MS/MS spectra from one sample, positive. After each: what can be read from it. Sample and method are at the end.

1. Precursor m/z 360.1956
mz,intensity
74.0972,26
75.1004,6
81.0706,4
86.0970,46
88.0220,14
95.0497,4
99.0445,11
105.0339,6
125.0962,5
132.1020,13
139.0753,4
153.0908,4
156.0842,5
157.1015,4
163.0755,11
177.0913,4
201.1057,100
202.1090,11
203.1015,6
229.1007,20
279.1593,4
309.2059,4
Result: Likely formula C16H29N3O4S ([M+H]+, ion C16H30N3O4S+). RT 3.0 min.
Peak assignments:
  m/z 74.0972 C4H12N+
  m/z 81.0706 C6H9+
  m/z 86.0970 C5H12N+
  m/z 88.0220 C3H6NS+
  m/z 99.0445 C5H7O2+
  m/z 105.0339 C7H5O+
  m/z 125.0962 C8H13O+
  m/z 132.1020 C6H14NO2+
  m/z 153.0908 C9H13O2+
  m/z 156.0842 C8H14NS+
  m/z 157.1015 C12H13+
  m/z 163.0755 C10H11O2+
  m/z 201.1057 C9H17N2OS+
  m/z 229.1007 C10H17N2O2S+

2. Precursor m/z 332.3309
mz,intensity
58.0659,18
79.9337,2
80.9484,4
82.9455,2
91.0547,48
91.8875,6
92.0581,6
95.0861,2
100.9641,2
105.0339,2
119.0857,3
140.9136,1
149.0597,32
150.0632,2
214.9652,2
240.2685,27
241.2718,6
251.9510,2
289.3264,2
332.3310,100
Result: Composition C23H42N+; not identified further. RT 5.6 min.
Peak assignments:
  m/z 58.0659 C3H8N+
  m/z 91.0547 C7H7+
  m/z 95.0861 C7H11+
  m/z 119.0857 C9H11+
  m/z 240.2685 C16H34N+ (C7H8 lost)
  m/z 332.3310 C23H42N+ (precursor)

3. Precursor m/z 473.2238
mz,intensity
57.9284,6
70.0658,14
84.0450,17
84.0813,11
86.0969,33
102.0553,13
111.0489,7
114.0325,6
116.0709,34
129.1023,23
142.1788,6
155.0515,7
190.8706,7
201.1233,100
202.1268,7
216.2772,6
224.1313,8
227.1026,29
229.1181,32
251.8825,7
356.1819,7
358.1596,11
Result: Likely formula C20H32N4O9 ([M+H]+, ion C20H33N4O9+). RT 2.2 min.
Peak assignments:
  m/z 70.0658 C4H8N+
  m/z 84.0450 C4H6NO+
  m/z 84.0813 C5H10N+
  m/z 86.0969 C5H12N+
  m/z 102.0553 C4H8NO2+
  m/z 116.0709 C5H10NO2+
  m/z 129.1023 C6H13N2O+
  m/z 201.1233 C9H17N2O3+
  m/z 227.1026 C10H15N2O4+
  m/z 229.1181 C10H17N2O4+
  m/z 356.1819 C16H26N3O6+
Candidates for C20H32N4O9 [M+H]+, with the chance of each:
  CC(C)CC(NC(=O)C(N)CC(=O)O)C(=O)NC(CCC(=O)O)C(=O)N1CCCC1C(=O)O (in silico) (9%)
  CCC(C)C(NC(=O)C(N)CC(=O)O)C(=O)NC(CCC(=O)O)C(=O)N1CCCC1C(=O)O (in silico) (5%)
  other (86%)

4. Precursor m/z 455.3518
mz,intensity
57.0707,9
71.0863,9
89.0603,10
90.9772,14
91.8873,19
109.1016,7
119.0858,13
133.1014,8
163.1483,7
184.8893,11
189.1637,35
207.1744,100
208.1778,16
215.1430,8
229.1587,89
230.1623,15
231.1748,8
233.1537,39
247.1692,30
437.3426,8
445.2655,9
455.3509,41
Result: Ion formula probably C30H47O3+. RT 6.3 min.
Peak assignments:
  m/z 57.0707 C4H9+
  m/z 71.0863 C5H11+
  m/z 109.1016 C8H13+
  m/z 119.0858 C9H11+
  m/z 133.1014 C10H13+
  m/z 163.1483 C12H19+
  m/z 189.1637 C14H21+
  m/z 207.1744 C14H23O+
  m/z 215.1430 C15H19O+
  m/z 229.1587 C16H21O+
  m/z 231.1748 C16H23O+
  m/z 233.1537 C15H21O2+
  m/z 247.1692 C16H23O2+
  m/z 437.3426 C30H45O2+ (H2O lost)
  m/z 455.3509 C30H47O3+ (precursor)

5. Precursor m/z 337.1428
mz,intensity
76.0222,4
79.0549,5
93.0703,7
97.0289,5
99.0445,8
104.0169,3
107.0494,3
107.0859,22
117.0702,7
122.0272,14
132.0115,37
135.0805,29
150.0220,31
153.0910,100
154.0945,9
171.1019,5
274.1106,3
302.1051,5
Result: Composition C13H25N2O6S+; not identified further. Another ion of the same compound would help confirm this. RT 3.4 min.
Peak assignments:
  m/z 79.0549 C6H7+
  m/z 93.0703 C7H9+
  m/z 97.0289 C5H5O2+
  m/z 99.0445 C5H7O2+
  m/z 107.0859 C8H11+
  m/z 117.0702 C9H9+
  m/z 122.0272 C3H8NO2S+
  m/z 132.0115 C4H6NO2S+
  m/z 135.0805 C9H11O+
  m/z 150.0220 C4H8NO3S+
  m/z 153.0910 C9H13O2+
  m/z 171.1019 C9H15O3+

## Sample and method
Organism: Homo sapiens
MS platform: Q Exactive
Study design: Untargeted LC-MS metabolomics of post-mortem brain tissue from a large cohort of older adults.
Material: brain tissue
Data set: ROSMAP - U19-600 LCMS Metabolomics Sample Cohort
Tags: brain
MassIVE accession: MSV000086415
